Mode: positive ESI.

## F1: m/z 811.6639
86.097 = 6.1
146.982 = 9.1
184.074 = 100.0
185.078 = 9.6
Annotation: Lipid SM 42:3;O2 (C47H91N2O6P, [M+H]+); chains and positions are not fixed. Estimated probability 0.98. Elutes at 758 s. Collision energy 27.5.
Peak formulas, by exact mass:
184.074: C5H15NO4P+
86.097: C5H12N+

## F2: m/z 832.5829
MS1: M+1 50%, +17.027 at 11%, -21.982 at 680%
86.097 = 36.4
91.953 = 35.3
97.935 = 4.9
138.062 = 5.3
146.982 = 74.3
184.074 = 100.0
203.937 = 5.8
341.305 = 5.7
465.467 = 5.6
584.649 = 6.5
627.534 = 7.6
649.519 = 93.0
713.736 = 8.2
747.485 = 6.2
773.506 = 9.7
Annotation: The ion is C46H84NNaO8P+. Estimated probability 0.97. Elutes at 753 s. Collision energy 27.5.
Peak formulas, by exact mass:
773.506: C43H75NaO8P+ (C3H9N lost)
465.467: C31H61O2+
341.305: C21H41O3+
146.982: C2H5NaO4P+
86.097: C5H12N+

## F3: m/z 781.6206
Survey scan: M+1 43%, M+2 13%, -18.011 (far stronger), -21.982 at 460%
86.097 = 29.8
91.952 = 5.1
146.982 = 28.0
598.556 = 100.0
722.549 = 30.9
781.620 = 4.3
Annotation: C43H87N2NaO6P+; most likely C43H87N2O6P as [M+Na]+. No structure assigned. Likely class: Sphingolipids. Estimated probability 0.97. Elutes at 769 s. Collision energy 27.5.
Peak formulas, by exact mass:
781.620: precursor
722.549: C40H78NNaO6P+ (C3H9N lost)
146.982: C2H5NaO4P+
86.097: C5H12N+

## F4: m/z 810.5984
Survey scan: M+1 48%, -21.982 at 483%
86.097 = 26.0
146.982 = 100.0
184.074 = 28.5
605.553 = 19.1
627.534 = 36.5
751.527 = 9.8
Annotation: Lipid PC 36:1 (C44H86NO8P, [M+Na]+); chains and positions are not fixed. Another ion of the same compound would help confirm this. Estimated probability 0.92. Elutes at 772 s. Collision energy 27.5.
Peak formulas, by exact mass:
751.527: C41H77NaO8P+ (C3H9N lost)
146.982: C2H5NaO4P+
86.097: C5H12N+

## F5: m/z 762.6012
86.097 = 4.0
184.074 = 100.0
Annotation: C42H85NO8P+; most likely C42H84NO8P as [M+H]+. No structure assigned. Likely class: Glycerophospholipids. Estimated probability 0.97. Elutes at 757 s. Collision energy 27.5.
Peak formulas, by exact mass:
184.074: C5H15NO4P+
86.097: C5H12N+

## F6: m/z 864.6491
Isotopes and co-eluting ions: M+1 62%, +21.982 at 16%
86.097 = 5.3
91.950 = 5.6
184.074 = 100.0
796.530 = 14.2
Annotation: C50H91NO8P+; most likely C50H90NO8P as [M+H]+. No structure assigned. Likely class: Glycerophospholipids. Estimated probability 0.97. Elutes at 755 s. Collision energy 27.5.
Peak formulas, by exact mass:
184.074: C5H15NO4P+
86.097: C5H12N+

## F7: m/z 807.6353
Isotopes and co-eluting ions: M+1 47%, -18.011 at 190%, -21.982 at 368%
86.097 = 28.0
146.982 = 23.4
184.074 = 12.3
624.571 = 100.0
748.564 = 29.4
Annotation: Lipid SM 40:2;O2 (C45H89N2O6P, [M+Na]+); chains and positions are not fixed. Estimated probability 0.93. Elutes at 761 s. Collision energy 27.5.
Peak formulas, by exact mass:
748.564: C42H80NNaO6P+ (C3H9N lost)
146.982: C2H5NaO4P+
86.097: C5H12N+

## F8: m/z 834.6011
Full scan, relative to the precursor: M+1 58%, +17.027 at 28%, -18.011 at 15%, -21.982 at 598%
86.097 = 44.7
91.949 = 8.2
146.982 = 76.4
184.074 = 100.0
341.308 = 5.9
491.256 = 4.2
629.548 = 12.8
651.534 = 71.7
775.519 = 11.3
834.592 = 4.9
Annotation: The ion is C46H86NNaO8P+. Estimated probability 0.90. Elutes at 749 s. Collision energy 27.5.
Peak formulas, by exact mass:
834.592: precursor
491.256: C25H41NaO6P+
341.308: C21H41O3+
146.982: C2H5NaO4P+
86.097: C5H12N+

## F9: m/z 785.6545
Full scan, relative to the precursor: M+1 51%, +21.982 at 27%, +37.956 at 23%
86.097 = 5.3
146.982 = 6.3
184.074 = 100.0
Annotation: Lipid SM 40:2;O2 (C45H89N2O6P, [M+H]+); chains and positions are not fixed. Estimated probability 0.91. Elutes at 761 s. Collision energy 27.5.
Peak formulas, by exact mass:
184.074: C5H15NO4P+
86.097: C5H12N+

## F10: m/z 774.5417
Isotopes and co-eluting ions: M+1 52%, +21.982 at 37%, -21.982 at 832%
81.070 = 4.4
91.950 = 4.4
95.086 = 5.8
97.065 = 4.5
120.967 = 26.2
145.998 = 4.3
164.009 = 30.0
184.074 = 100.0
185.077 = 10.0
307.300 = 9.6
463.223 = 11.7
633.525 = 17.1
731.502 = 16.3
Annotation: The ion is best explained as C45H77NO7P+. Elutes at 752 s. Collision energy 27.5.
Peak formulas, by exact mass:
731.502: C43H72O7P+ (C2H5N lost)
463.223: C25H36O6P+
307.300: C21H39O+
184.074: C5H15NO4P+
97.065: C6H9O+
95.086: C7H11+
81.070: C6H9+

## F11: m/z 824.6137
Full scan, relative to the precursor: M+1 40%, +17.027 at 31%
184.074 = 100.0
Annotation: C47H87NO8P+; most likely C47H86NO8P as [M+H]+. No structure assigned. Likely class: Glycerophospholipids. Estimated probability 1.00. Elutes at 775 s. Collision energy 27.5.
Peak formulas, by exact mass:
184.074: C5H15NO4P+

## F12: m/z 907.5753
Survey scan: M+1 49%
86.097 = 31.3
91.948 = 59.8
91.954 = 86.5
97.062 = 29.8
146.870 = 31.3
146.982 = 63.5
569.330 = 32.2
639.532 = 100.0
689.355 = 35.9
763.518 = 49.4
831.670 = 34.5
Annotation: Unassigned. Elutes at 746 s. Collision energy 27.5.

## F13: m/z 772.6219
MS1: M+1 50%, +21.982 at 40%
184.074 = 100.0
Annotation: ether phosphatidylcholine; PC O-36:2; C44H86NO7P; [M+H]+. Sum composition; the individual chains are not resolved. Elutes at 757 s. Collision energy 27.5.
Peak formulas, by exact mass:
184.074: C5H15NO4P+

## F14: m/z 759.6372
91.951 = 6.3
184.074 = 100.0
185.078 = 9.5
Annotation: Lipid SM 38:1;O2 (C43H87N2O6P, [M+H]+); chains and positions are not fixed. Estimated probability 0.99. Elutes at 746 s. Collision energy 27.5.
Peak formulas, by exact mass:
184.074: C5H15NO4P+

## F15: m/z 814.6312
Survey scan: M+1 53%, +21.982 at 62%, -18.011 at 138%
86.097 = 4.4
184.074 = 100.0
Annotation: C46H89NO8P+; most likely C46H88NO8P as [M+H]+. No structure assigned. Estimated probability 1.00. Elutes at 769 s. Collision energy 27.5.
Peak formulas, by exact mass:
184.074: C5H15NO4P+
86.097: C5H12N+

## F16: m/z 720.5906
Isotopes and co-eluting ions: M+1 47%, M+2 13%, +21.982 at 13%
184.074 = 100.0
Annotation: Lipid: PC O-32:0 (C40H82NO7P, [M+H]+). Elutes at 749 s. Collision energy 27.5.
Peak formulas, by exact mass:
184.074: C5H15NO4P+

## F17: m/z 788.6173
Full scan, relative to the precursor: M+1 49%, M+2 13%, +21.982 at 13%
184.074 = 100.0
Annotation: C44H87NO8P+; most likely C44H86NO8P as [M+H]+. No structure assigned. Likely class: Glycerophospholipids. Estimated probability 0.98. Elutes at 779 s. Collision energy 27.5.
Peak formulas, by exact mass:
184.074: C5H15NO4P+

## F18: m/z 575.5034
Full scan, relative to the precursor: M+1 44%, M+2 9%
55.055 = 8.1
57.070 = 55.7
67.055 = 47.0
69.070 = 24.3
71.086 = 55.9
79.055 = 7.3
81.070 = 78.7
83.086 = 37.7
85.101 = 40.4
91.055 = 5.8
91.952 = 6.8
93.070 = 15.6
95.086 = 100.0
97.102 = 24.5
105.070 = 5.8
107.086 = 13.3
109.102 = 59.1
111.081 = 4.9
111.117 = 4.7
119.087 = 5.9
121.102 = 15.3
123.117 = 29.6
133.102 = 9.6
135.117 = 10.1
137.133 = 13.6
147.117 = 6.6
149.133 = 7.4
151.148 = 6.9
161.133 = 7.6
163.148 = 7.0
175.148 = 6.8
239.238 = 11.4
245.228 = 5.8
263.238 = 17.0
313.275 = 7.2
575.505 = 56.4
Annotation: The ion is C37H67O4+. Likely class: Glycerolipids. Estimated probability 1.00. Elutes at 769 s. Collision energy 27.5.
Peak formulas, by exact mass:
575.505: precursor
313.275: C19H37O3+
263.238: C18H31O+
245.228: C18H29+
239.238: C16H31O+
175.148: C13H19+
163.148: C12H19+
161.133: C12H17+
151.148: C11H19+
149.133: C11H17+
147.117: C11H15+
137.133: C10H17+
135.117: C10H15+
133.102: C10H13+
123.117: C9H15+
121.102: C9H13+
119.087: C9H11+
111.117: C8H15+
111.081: C7H11O+
109.102: C8H13+
107.086: C8H11+
105.070: C8H9+
97.102: C7H13+
95.086: C7H11+
93.070: C7H9+
91.055: C7H7+
85.101: C6H13+
83.086: C6H11+
81.070: C6H9+
79.055: C6H7+
71.086: C5H11+
69.070: C5H9+
67.055: C5H7+
57.070: C4H9+
55.055: C4H7+

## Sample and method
Source: Mus musculus
Acquired on: Thermo Q Exactive Orbitrap
Study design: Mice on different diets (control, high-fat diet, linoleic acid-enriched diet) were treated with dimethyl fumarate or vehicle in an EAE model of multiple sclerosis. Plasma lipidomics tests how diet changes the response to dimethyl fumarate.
Medium: high-fat diet
Treatment: dimethyl fumarate
Material: blood plasma
Sample metadata: sample source: Plasma; chromatography: Reversed phase; Thermo Acclaim C30 (150 x 2.1mm,3um)
Project: Diet modulates the protective effects of dimethyl fumarate mediated by the immunometabolic neutrophil receptor HCA2 - Lipidomics
